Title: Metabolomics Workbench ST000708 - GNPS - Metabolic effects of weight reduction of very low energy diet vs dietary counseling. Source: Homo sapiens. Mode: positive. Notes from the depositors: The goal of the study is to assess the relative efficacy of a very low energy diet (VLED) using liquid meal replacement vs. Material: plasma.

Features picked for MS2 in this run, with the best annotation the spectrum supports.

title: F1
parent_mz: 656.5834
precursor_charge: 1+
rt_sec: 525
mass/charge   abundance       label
   183.1749           3  C12H23O+
   383.3156          27 C23H43O4+
   411.3449          25 C25H47O4+
   439.3777          59 C27H51O4+
   467.4091          22 C29H55O4+
   495.4409          27 C31H59O4+
   523.4731           6 C33H63O4+
   621.4230           2
   656.5788         100 C39H78NO6+ precursor
$$$$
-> Lipid: TG 36:0 (C39H74O6, [M+NH4]+).

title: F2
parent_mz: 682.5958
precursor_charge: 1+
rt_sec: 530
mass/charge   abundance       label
   383.3160          25 C23H43O4+
   409.3305          18 C25H45O4+
   411.3466          10 C25H47O4+
   437.3618          17 C27H49O4+
   465.3924          18 C29H53O4+
   493.4238          12 C31H57O4+
   495.4417           7 C31H59O4+
   521.4554          20 C33H61O4+
   549.4863          18 C35H65O4+
   682.5977         100 C41H80NO6+ precursor
$$$$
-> triacylglycerol; TG 38:1; C41H76O6; [M+NH4]+.

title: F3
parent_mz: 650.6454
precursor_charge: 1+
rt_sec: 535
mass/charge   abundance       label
   252.2687           6  C17H34N+
   264.2691          48  C18H34N+
   282.2799           9 C18H36NO+
   602.6255           4 C41H80NO+ (loss of CH4O2)
   614.6260          15 C42H80NO+ (loss of 2 H2O)
   632.6359         100 C42H82NO2+ (loss of H2O)
   650.6473          24 C42H84NO3+ precursor
$$$$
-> [M+H]+ of Cer 18:1;O2/24:0, C42H83NO3 (rule-based lipid annotation).

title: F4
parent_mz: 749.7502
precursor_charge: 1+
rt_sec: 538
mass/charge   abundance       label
   264.2672          20  C18H34N+
   614.6256          10
   632.6346         100 C42H82NO2+
   650.6442          33 C42H84NO3+ (loss of C6H13N)
   749.7518          22 C48H97N2O3+ precursor
$$$$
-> Lipid Cer 48:2;O2 (C48H93NO3, [M+NH4]+); chains and positions are not fixed. Confidence 0.91.

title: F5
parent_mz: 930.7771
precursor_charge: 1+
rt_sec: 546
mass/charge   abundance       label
   293.2103           7 C18H29O3+
   603.5339          27 C39H71O4+
   629.4786           7 C39H65O6+
   631.4952          58 C39H67O6+
   633.5073           4 C39H69O6+
   895.7451           7
   913.7537          13 C57H101O8+ (loss of NH3)
   930.7824         100 C57H104NO8+ precursor
$$$$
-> Tentative composition C57H104NO8+.

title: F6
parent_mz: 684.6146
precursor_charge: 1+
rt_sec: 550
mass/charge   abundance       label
   383.3184          10
   411.3484          50 C25H47O4+
   439.3781          28 C27H51O4+
   467.4070          28 C29H55O4+
   495.4382          12 C31H59O4+
   523.4717          30 C33H63O4+
   529.4594           2
   551.5028          16 C35H67O4+
   684.6126         100 C41H82NO6+ precursor
$$$$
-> triacylglycerol; TG 38:0; C41H78O6; [M+NH4]+.

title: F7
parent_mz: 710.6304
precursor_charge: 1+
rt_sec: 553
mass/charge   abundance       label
   411.3470          25 C25H47O4+
   437.3620          39 C27H49O4+
   439.3780           9 C27H51O4+
   465.3938          14 C29H53O4+
   493.4247          12 C31H57O4+
   521.4570          12 C33H61O4+
   523.4715           9 C33H63O4+
   549.4869          13 C35H65O4+
   577.5190          23 C37H69O4+
   710.6298         100 C43H84NO6+ precursor
$$$$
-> Level 3: TG 40:1 | C43H80O6 | [M+NH4]+. Only the total of carbons and double bonds is known.

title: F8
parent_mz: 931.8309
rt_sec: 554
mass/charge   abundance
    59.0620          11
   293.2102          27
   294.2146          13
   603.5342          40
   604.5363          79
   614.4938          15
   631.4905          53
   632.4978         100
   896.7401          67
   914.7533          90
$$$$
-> Not annotated.

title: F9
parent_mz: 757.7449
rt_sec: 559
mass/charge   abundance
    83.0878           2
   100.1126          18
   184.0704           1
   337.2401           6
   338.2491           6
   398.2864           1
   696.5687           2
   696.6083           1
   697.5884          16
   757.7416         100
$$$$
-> Unknown.

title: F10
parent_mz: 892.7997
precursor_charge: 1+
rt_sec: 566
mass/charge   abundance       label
   575.5023          28 C37H67O4+
   577.5187          41 C37H69O4+
   601.5191          81
   839.7466          10 C55H99O5+ (loss of 2 H2O + NH3)
   857.7592         100 C55H101O6+ (loss of H2O + NH3)
   892.7958          62 C55H106NO7+ precursor
$$$$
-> C55H106NO7+; most likely C55H102O7 as [M+NH4]+. No structure assigned. Class: Glycerolipids. Confidence 0.97.

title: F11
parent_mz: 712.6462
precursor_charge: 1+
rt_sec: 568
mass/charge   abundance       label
   439.3782          54 C27H51O4+
   467.4098          63 C29H55O4+
   495.4413          88 C31H59O4+
   523.4732          31 C33H63O4+
   712.6453         100 C43H86NO6+ precursor
$$$$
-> Level 3: TG 40:0 | C43H82O6 | [M+NH4]+. Sum composition; the individual chains are not resolved.

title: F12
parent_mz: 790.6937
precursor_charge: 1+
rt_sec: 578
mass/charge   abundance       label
   491.4091          34 C31H55O4+
   493.4252          53 C31H57O4+
   519.4405          21 C33H59O4+
   545.4567          12 C35H61O4+
   547.4715          10 C35H63O4+
   573.4887          24 C37H65O4+
   575.5035           7 C37H67O4+
   601.5191          36 C39H69O4+
   773.6645           9 C49H89O6+ (loss of NH3)
   790.6913         100 C49H92NO6+ precursor
$$$$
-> Level 3: TG 46:3 | C49H88O6 | [M+NH4]+.
